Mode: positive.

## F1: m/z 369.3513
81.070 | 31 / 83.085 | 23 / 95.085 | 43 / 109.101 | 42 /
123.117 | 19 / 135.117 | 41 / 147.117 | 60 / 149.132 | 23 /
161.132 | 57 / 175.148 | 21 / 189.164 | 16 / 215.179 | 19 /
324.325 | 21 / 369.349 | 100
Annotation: Composition C27H45+; not identified further. Estimated probability 1.00. RT 15.0 min.

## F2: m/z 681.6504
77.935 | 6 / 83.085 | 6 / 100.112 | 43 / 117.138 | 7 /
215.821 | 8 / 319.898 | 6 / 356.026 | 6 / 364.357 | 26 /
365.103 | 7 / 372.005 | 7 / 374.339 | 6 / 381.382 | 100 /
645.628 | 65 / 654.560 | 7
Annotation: C42H85N2O4+; most likely C42H84N2O4 as [M+H]+. No structure assigned. Likely class: Fatty Acyls. Estimated probability 0.98. RT 15.0 min.
Chance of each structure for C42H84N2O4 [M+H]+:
CCCCCCC(O)CCCCCCCCCCC(=O)NCCCCCCNC(=O)CCCCCCCCCCC(O)CCCCCC 0.30
other 0.70

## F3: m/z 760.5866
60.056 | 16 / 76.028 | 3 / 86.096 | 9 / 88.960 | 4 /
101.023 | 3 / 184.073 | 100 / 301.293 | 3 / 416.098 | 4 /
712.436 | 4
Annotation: Main product ions: 184.073 C5H15NO4P+, 86.096 C5H12N+. Level 3: PC 34:1 | C42H82NO8P | [M+H]+. RT 15.0 min.

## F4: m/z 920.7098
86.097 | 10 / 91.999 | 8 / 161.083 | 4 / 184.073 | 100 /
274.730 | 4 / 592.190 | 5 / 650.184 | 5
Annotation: PC 46:5, C54H98NO8P, [M+H]+; phosphatidylcholine by its class-specific fragments. Only the total of carbons and double bonds is known. RT 15.0 min.

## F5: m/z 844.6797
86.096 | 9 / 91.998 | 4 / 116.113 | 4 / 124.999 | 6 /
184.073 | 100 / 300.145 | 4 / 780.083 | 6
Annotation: Fragments are those of a phosphatidylcholine. Mass fits PC 40:1, C48H94NO8P, as [M+H]+. RT 15.0 min.

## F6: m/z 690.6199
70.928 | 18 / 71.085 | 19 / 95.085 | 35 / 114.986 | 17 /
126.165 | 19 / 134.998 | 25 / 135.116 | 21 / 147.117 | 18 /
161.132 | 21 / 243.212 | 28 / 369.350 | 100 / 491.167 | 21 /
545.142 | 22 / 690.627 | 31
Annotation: Level 3: CE 20:4 | C47H76O2 | [M+NH4]+. RT 15.0 min.

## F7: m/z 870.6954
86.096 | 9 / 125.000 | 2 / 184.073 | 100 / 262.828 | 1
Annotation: Fragments: 184.073 C5H15NO4P+, 86.096 C5H12N+. C50H97NO8P+; most likely C50H96NO8P as [M+H]+. No structure assigned. Estimated probability 0.98. RT 15.0 min.

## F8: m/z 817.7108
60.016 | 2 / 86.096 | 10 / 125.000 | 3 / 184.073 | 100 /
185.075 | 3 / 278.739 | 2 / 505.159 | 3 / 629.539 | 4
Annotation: Lipid: SM 42:0;O2 (C47H97N2O6P, [M+H]+). RT 15.0 min.

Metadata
Organism: Homo sapiens
MS platform: Thermo Q Exactive Orbitrap
Genotype: wild type
Time: 24 hours
Material: lung cancer cells
Treatment: 13C3 serine tracer
Strain: A549
Method: reversed phase C18, positive mode
Dataset: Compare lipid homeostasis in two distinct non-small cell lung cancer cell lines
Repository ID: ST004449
